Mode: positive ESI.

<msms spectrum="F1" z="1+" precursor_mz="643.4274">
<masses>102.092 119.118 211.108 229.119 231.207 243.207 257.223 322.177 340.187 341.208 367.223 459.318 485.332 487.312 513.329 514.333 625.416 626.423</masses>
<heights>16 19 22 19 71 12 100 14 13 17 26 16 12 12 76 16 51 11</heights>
<label>"C5H12NO+" "C5H15N2O+" "C10H15N2O3+" "C10H17N2O4+" "C12H27N2O2+" "C13H27N2O2+" "C14H29N2O2+" "C16H24N3O4+" "C16H26N3O5+" "C17H29N2O5+" "C19H31N2O5+" "C22H43N4O6+" "" "C23H43N4O7+" "C25H45N4O7+" "" "C32H57N4O8+ (H2O lost)" ""</label>
</msms>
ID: Likely formula C32H58N4O9 ([M+H]+, ion C32H59N4O9+). Likely class: Fatty Acyls. Estimated probability 0.97. Retention time: 416 s.

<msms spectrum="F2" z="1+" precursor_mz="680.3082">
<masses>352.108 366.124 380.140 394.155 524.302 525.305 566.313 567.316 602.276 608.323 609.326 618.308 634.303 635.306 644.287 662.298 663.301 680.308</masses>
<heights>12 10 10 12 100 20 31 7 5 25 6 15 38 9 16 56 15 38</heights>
<label>"" "" "" "" "" "" "" "" "" "" "" "C35H42F2N5OS+ (CH2O3 lost)" "C35H42F2N5O2S+ (CH2O2 lost)" "" "C36H40F2N5O2S+ (2 H2O lost)" "C36H42F2N5O3S+ (H2O lost)" "" "C36H44F2N5O4S+ (precursor)"</label>
</msms>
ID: Formula only (level 4): ion C36H44F2N5O4S+; adduct uncertain. Retention time: 420 s.

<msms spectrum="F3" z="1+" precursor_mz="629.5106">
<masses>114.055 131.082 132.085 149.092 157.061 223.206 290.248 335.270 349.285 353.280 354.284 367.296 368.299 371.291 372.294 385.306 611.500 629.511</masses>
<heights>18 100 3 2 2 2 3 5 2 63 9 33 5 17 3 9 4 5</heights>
<label>"C5H8NO2+" "C5H11N2O2+" "" "" "" "" "" "C20H35N2O2+" "" "C20H37N2O3+" "" "C21H39N2O3+" "" "C20H39N2O4+" "" "C21H41N2O4+" "C35H67N2O6+ (H2O lost)" "C35H69N2O7+ (precursor)"</label>
</msms>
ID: Likely formula C35H68N2O7 ([M+H]+, ion C35H69N2O7+). Estimated probability 0.81. Retention time: 489 s.

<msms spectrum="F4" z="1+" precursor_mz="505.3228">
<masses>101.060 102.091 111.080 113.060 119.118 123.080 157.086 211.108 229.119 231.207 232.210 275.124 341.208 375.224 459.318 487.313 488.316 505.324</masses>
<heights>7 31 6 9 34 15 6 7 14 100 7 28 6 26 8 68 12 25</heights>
<label>"C5H9O2+" "C5H12NO+" "C7H11O+" "C6H9O2+" "C5H15N2O+" "C8H11O+" "C8H13O3+" "C10H15N2O3+" "C10H17N2O4+" "C12H27N2O2+" "" "C11H19N2O6+" "C17H29N2O5+" "C16H31N4O6+" "C22H43N4O6+ (CH2O2 lost)" "C23H43N4O7+ (H2O lost)" "" "C23H45N4O8+ (precursor)"</label>
</msms>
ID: Likely formula C23H44N4O8 ([M+H]+, ion C23H45N4O8+). Likely class: Fatty Acyls. Estimated probability 0.97. Retention time: 396 s.

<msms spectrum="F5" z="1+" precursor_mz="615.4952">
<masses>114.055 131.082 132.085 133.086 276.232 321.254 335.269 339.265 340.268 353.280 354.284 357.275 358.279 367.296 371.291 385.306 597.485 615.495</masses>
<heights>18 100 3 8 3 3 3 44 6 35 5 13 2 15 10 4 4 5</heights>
<label>"C5H8NO2+" "C5H11N2O2+" "" "" "" "" "" "C19H35N2O3+" "" "C20H37N2O3+" "" "C19H37N2O4+" "" "C21H39N2O3+" "C20H39N2O4+" "C21H41N2O4+" "" "C34H67N2O7+ (precursor)"</label>
</msms>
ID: Ion C34H67N2O7+; neutral C34H66N2O7, RDBE 3; structure open. Retention time: 477 s.

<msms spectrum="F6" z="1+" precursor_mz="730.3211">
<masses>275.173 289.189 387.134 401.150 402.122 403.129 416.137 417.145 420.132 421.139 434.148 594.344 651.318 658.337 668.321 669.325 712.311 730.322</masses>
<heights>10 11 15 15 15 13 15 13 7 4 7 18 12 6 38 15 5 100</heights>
<label>"" "" "" "" "" "" "" "" "" "C23H21N2O6+" "" "C33H45FN5O4+" "C33H42FN7O6+•" "C32H45FN7O7+ (C2O3 lost)" "C33H43FN7O7+ (CH2O3 lost)" "" "C34H43FN7O9+ (H2O lost)" "C34H45FN7O10+ (precursor)"</label>
</msms>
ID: C34H45FN7O10+ fits the precursor and fragments; [M+H]+ of C34H44FN7O10. Structure not assigned. Retention time: 451 s.

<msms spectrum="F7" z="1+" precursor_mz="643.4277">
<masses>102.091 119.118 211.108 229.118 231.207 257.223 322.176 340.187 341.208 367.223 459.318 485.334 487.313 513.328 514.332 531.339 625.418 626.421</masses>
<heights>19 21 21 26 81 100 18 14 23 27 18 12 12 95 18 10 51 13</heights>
<label>"C5H12NO+" "C5H15N2O+" "C10H15N2O3+" "C10H17N2O4+" "C12H27N2O2+" "C14H29N2O2+" "C16H24N3O4+" "C16H26N3O5+" "C17H29N2O5+" "C19H31N2O5+" "C22H43N4O6+" "C24H45N4O6+" "C23H43N4O7+" "C25H45N4O7+" "" "C25H47N4O8+" "C32H57N4O8+ (H2O lost)" ""</label>
</msms>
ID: Likely formula C32H58N4O9 ([M+H]+, ion C32H59N4O9+). Likely class: Fatty Acyls. Estimated probability 0.97. Retention time: 395 s.

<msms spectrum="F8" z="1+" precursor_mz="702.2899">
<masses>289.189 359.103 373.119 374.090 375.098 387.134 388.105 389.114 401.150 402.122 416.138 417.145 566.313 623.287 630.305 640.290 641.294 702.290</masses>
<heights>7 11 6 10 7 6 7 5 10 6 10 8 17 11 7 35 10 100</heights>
<label>"" "" "" "" "" "" "" "" "" "" "C19H19FN5O5+" "" "C31H41FN5O4+" "C31H38FN7O6+•" "C30H41FN7O7+ (C2O3 lost)" "C31H39FN7O7+ (CH2O3 lost)" "" "C32H41FN7O10+ (precursor)"</label>
</msms>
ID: Formula only (level 4): C32H40FN7O10, [M+H]+. Retention time: 421 s.

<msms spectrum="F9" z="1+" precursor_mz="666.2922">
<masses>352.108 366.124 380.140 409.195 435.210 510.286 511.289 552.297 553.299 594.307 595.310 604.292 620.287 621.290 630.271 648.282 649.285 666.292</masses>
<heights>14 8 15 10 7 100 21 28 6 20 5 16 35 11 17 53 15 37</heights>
<label>"" "" "" "" "" "" "" "" "" "" "" "C34H40F2N5OS+ (CH2O3 lost)" "C34H40F2N5O2S+ (CH2O2 lost)" "" "C35H38F2N5O2S+ (2 H2O lost)" "C35H40F2N5O3S+ (H2O lost)" "" "C35H42F2N5O4S+ (precursor)"</label>
</msms>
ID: Level 4: C35H41F2N5O4S | [M+H]+. Retention time: 401 s.

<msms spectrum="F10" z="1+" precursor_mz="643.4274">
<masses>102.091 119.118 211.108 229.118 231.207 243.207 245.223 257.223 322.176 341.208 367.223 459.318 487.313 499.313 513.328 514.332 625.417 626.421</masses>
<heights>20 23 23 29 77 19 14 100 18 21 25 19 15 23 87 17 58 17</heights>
<label>"C5H12NO+" "C5H15N2O+" "C10H15N2O3+" "C10H17N2O4+" "C12H27N2O2+" "C13H27N2O2+" "C13H29N2O2+" "C14H29N2O2+" "C16H24N3O4+" "C17H29N2O5+" "C19H31N2O5+" "C22H43N4O6+" "C23H43N4O7+" "C24H43N4O7+" "C25H45N4O7+" "" "C32H57N4O8+ (H2O lost)" ""</label>
</msms>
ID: Likely formula C32H58N4O9 ([M+H]+, ion C32H59N4O9+). Likely class: Fatty Acyls. Estimated probability 0.97. Retention time: 406 s.

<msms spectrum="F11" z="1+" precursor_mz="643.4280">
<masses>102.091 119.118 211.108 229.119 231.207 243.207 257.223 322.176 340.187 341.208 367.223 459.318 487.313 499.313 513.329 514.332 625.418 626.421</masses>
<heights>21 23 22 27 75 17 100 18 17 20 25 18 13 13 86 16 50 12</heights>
<label>"C5H12NO+" "C5H15N2O+" "C10H15N2O3+" "C10H17N2O4+" "C12H27N2O2+" "C13H27N2O2+" "C14H29N2O2+" "C16H24N3O4+" "C16H26N3O5+" "C17H29N2O5+" "C19H31N2O5+" "C22H43N4O6+" "C23H43N4O7+" "C24H43N4O7+" "C25H45N4O7+" "" "C32H57N4O8+ (H2O lost)" ""</label>
</msms>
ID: Likely formula C32H58N4O9 ([M+H]+, ion C32H59N4O9+). Likely class: Fatty Acyls. Estimated probability 0.97. Retention time: 400 s.

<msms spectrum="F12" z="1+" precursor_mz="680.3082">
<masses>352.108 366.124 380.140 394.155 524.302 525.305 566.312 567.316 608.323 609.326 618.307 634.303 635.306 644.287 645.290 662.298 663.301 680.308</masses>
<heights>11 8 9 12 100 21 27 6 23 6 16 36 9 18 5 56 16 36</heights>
<label>"C24H16O3+•" "" "" "C27H22O3+•" "" "" "" "" "C36H47FNO4S+ (C2O3 lost)" "" "C37H45FNO4S+ (CH2O3 lost)" "C37H45FNO5S+ (CH2O2 lost)" "" "C38H43FNO5S+ (2 H2O lost)" "" "C38H45FNO6S+ (H2O lost)" "" "C38H47FNO7S+ (precursor)"</label>
</msms>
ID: Best formula C38H46FNO7S as [M+H]+; not identified further. Retention time: 425 s.

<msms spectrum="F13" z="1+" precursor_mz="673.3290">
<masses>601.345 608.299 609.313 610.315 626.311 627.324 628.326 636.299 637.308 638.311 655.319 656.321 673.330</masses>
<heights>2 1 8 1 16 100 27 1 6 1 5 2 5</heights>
<label>"" "" "C28H40F3N8O4+ (CH2O2 + H2O lost)" "" "C28H42F2N7O7+ (CH2FN lost)" "C28H42F3N8O5+ (CH2O2 lost)" "" "" "C29H40F3N8O5+ (2 H2O lost)" "" "C29H42F3N8O6+ (H2O lost)" "" "C29H44F3N8O7+ (precursor)"</label>
</msms>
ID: Level 4: C29H43F3N8O7 | [M+H]+. Retention time: 412 s.

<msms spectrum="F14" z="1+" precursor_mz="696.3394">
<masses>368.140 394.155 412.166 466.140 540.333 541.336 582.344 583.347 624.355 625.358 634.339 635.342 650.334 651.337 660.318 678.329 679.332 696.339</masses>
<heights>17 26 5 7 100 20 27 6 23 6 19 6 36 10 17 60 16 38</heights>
<label>"" "" "" "" "" "" "" "" "C35H45F3N5O2+ (C2O3 lost)" "" "" "" "C36H43F3N5O3+ (CH2O2 lost)" "" "C37H41F3N5O3+ (2 H2O lost)" "C37H43F3N5O4+ (H2O lost)" "" "C37H45F3N5O5+ (precursor)"</label>
</msms>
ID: Formula only (level 4): ion C37H45F3N5O5+; adduct uncertain. Retention time: 431 s.

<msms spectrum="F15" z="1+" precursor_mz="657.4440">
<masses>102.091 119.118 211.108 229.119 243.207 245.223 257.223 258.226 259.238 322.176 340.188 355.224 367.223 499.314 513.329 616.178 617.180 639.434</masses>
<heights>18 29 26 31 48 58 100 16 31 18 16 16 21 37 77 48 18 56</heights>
<label>"C5H12NO+" "C5H15N2O+" "C10H15N2O3+" "C10H17N2O4+" "C13H27N2O2+" "C13H29N2O2+" "C14H29N2O2+" "" "C14H31N2O2+" "C16H24N3O4+" "C16H26N3O5+" "C18H31N2O5+" "C19H31N2O5+" "C24H43N4O7+" "C25H45N4O7+" "" "" "C33H59N4O8+ (H2O lost)"</label>
</msms>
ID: Likely formula C33H60N4O9 ([M+H]+, ion C33H61N4O9+). Likely class: Fatty Acyls. Estimated probability 0.97. Retention time: 418 s.

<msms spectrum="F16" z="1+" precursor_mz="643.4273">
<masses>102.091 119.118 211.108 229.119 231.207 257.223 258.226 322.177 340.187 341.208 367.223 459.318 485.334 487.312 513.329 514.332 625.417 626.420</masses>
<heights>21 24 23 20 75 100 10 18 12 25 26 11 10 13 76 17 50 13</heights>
<label>"C5H12NO+" "C5H15N2O+" "C10H15N2O3+" "C10H17N2O4+" "C12H27N2O2+" "C14H29N2O2+" "" "C16H24N3O4+" "C16H26N3O5+" "C17H29N2O5+" "C19H31N2O5+" "C22H43N4O6+" "C24H45N4O6+" "C23H43N4O7+" "C25H45N4O7+" "" "C32H57N4O8+ (H2O lost)" ""</label>
</msms>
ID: Likely formula C32H58N4O9 ([M+H]+, ion C32H59N4O9+). Likely class: Fatty Acyls. Estimated probability 0.97. Retention time: 422 s.

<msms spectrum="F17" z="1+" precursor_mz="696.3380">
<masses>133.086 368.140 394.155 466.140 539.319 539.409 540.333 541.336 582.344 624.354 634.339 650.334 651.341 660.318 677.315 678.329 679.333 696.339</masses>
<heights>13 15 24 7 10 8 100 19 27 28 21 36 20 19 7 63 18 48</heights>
<label>"" "" "" "" "" "" "" "" "" "C35H45F3N5O2+ (C2O3 lost)" "" "C36H43F3N5O3+ (CH2O2 lost)" "C36H44F3N5O3+•" "C37H41F3N5O3+ (2 H2O lost)" "" "C37H43F3N5O4+ (H2O lost)" "" "C37H45F3N5O5+ (precursor)"</label>
</msms>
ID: Formula C37H44F3N5O5 ([M+H]+), rings plus double bonds: 17. No structure assigned. Retention time: 451 s.

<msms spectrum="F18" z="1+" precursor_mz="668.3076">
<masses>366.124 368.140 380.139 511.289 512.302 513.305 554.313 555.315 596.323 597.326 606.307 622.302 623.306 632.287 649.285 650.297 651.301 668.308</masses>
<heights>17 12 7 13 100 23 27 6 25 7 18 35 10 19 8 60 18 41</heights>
<label>"" "" "" "" "" "" "" "" "C33H41F3N5O2+ (C2O3 lost)" "" "" "C34H39F3N5O3+ (CH2O2 lost)" "" "C35H37F3N5O3+ (2 H2O lost)" "" "C35H39F3N5O4+ (H2O lost)" "" "C35H41F3N5O5+ (precursor)"</label>
</msms>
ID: Ion C35H41F3N5O5+; neutral C35H40F3N5O5, RDBE 17; structure open. Retention time: 398 s.

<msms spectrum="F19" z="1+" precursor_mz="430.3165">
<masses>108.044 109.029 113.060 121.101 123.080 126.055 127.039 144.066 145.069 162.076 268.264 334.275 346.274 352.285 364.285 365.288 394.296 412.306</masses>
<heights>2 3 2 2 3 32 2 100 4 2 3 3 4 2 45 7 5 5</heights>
<label>"" "" "" "" "" "C6H8NO2+" "" "C6H10NO3+" "" "" "" "" "" "" "C22H38NO3+ (CH6O3 lost)" "" "C23H40NO4+ (2 H2O lost)" "C23H42NO5+ (H2O lost)"</label>
</msms>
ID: Ion formula C23H44NO6+; adduct and structure open. Estimated probability 1.00. Retention time: 412 s.

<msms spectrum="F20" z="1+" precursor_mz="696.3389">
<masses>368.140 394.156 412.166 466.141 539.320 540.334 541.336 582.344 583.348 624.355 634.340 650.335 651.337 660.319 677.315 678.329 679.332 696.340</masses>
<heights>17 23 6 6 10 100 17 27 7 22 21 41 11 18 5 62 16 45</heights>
<label>"" "" "C25H22N3O3+" "" "" "" "" "C35H44N5O3+" "" "C38H47FN5S+ (C2O3 lost)" "C39H45FN5S+ (CH2O3 lost)" "C39H45FN5OS+ (CH2O2 lost)" "" "C40H43FN5OS+ (2 H2O lost)" "" "C40H45FN5O2S+ (H2O lost)" "" "C40H47FN5O3S+ (precursor)"</label>
</msms>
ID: Formula only (level 4): C40H46FN5O3S, [M+H]+. Retention time: 426 s.

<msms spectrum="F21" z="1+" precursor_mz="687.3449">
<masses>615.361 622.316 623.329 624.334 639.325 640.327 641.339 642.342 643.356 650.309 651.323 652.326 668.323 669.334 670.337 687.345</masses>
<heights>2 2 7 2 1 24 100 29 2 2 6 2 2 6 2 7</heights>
<label>"" "" "C29H42F3N8O4+ (CH2O2 + H2O lost)" "" "" "C29H44F2N7O7+ (CH2FN lost)" "C29H44F3N8O5+ (CH2O2 lost)" "" "" "" "C30H42F3N8O5+ (2 H2O lost)" "" "" "C30H44F3N8O6+ (H2O lost)" "" "C30H46F3N8O7+ (precursor)"</label>
</msms>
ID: The ion is best explained as C30H46F3N8O7+. Retention time: 427 s.

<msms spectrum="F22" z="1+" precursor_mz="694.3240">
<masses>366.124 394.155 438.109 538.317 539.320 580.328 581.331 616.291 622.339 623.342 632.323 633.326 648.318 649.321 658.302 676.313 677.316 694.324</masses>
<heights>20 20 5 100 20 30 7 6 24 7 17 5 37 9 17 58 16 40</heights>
<label>"" "" "C23H18F2N3O2S+" "" "" "" "" "" "" "" "C36H44F2N5OS+ (CH2O3 lost)" "" "C36H44F2N5O2S+ (CH2O2 lost)" "" "C37H42F2N5O2S+ (2 H2O lost)" "C37H44F2N5O3S+ (H2O lost)" "" "C37H46F2N5O4S+ (precursor)"</label>
</msms>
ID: The ion is best explained as C37H46F2N5O4S+. Retention time: 435 s.

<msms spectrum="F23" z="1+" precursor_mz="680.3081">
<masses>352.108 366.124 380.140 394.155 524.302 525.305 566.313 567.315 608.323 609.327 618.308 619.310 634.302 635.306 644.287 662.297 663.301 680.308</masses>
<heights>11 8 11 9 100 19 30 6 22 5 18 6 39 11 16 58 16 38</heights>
<label>"" "" "" "" "" "" "" "" "" "" "C35H42F2N5OS+ (CH2O3 lost)" "" "C35H42F2N5O2S+ (CH2O2 lost)" "" "C36H40F2N5O2S+ (2 H2O lost)" "C36H42F2N5O3S+ (H2O lost)" "" "C36H44F2N5O4S+ (precursor)"</label>
</msms>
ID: Formula only (level 4): C36H43F2N5O4S, [M+H]+. Retention time: 431 s.

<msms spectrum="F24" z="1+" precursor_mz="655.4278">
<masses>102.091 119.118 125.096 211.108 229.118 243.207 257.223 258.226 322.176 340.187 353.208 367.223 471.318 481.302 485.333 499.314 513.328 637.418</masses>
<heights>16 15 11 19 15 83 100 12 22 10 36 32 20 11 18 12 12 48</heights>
<label>"C5H12NO+" "C5H15N2O+" "C8H13O+" "C10H15N2O3+" "C10H17N2O4+" "C13H27N2O2+" "C14H29N2O2+" "" "C16H24N3O4+" "C16H26N3O5+" "C18H29N2O5+" "C19H31N2O5+" "C23H43N4O6+" "C24H41N4O6+" "C24H45N4O6+" "C24H43N4O7+" "C25H45N4O7+" "C33H57N4O8+ (H2O lost)"</label>
</msms>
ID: Likely formula C33H58N4O9 ([M+H]+, ion C33H59N4O9+). Likely class: Fatty Acyls. Estimated probability 0.98. Retention time: 413 s.

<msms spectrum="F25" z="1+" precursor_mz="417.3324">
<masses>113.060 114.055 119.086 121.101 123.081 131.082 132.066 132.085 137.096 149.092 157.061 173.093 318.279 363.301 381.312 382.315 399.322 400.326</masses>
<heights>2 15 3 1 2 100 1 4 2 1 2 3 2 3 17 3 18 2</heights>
<label>"" "C5H8NO2+" "" "" "" "C5H11N2O2+" "" "" "" "" "" "" "" "" "C22H41N2O3+ (2 H2O lost)" "" "C22H43N2O4+ (H2O lost)" ""</label>
</msms>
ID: Likely formula C22H44N2O5 ([M+H]+, ion C22H45N2O5+). Likely class: Carboxylic acids and derivatives. Estimated probability 0.98. Retention time: 400 s.

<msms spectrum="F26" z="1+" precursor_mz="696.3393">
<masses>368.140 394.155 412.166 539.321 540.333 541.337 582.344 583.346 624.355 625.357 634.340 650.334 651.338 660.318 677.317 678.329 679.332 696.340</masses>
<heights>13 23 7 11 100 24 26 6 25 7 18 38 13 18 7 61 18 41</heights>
<label>"" "" "" "" "" "" "" "" "C35H45F3N5O2+ (C2O3 lost)" "" "C35H45FN5O5+ (C2F2 lost)" "C36H43F3N5O3+ (CH2O2 lost)" "" "C37H41F3N5O3+ (2 H2O lost)" "" "C37H43F3N5O4+ (H2O lost)" "" "C37H45F3N5O5+ (precursor)"</label>
</msms>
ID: Formula only (level 4): C37H44F3N5O5, [M+H]+. Retention time: 456 s.

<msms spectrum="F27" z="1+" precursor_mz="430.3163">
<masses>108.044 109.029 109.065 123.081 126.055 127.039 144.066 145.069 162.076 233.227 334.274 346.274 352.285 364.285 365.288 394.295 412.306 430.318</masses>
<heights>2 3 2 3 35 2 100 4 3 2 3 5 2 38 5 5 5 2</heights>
<label>"" "" "" "" "C6H8NO2+" "" "C6H10NO3+" "" "" "" "" "C22H36NO2+ (CH8O4 lost)" "" "C22H38NO3+ (CH6O3 lost)" "" "C23H40NO4+ (2 H2O lost)" "C23H42NO5+ (H2O lost)" "C23H44NO6+ (precursor)"</label>
</msms>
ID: Ion formula C23H44NO6+; adduct and structure open. Estimated probability 1.00. Retention time: 401 s.

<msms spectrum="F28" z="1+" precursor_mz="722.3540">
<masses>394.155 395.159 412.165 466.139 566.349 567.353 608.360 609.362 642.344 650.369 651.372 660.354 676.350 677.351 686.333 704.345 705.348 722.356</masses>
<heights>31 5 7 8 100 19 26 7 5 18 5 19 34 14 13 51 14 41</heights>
<label>"" "" "" "" "" "" "" "" "" "C37H47F3N5O2+ (C2O3 lost)" "" "" "C38H45F3N5O3+ (CH2O2 lost)" "" "C39H43F3N5O3+ (2 H2O lost)" "C39H45F3N5O4+ (H2O lost)" "" "C39H47F3N5O5+ (precursor)"</label>
</msms>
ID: Formula only (level 4): C39H46F3N5O5, [M+H]+. Retention time: 484 s.

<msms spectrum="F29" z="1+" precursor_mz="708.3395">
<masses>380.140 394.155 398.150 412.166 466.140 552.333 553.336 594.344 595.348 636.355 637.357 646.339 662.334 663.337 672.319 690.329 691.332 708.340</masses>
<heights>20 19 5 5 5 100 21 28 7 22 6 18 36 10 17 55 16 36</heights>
<label>"" "" "" "" "" "" "" "" "" "C36H45F3N5O2+ (C2O3 lost)" "" "" "C37H43F3N5O3+ (CH2O2 lost)" "" "C38H41F3N5O3+ (2 H2O lost)" "C38H43F3N5O4+ (H2O lost)" "" "C38H45F3N5O5+ (precursor)"</label>
</msms>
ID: The ion is best explained as C38H45F3N5O5+. Retention time: 455 s.

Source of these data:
Organism or sample type: Bacillus sp. OV752
Mass spectrometer: Q Exactive
Preparation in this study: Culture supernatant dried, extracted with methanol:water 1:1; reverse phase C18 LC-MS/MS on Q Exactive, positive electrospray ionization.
Sample: strain: Bacillus sp. OV752; medium: R2A; extract: methanol-water (1:1); material: culture supernatant; method: C18 reverse phase, positive mode, Q Exactive
Data set: Populus trees 153 microbial isolates
Tags: Populus tree, Plant-microbiome
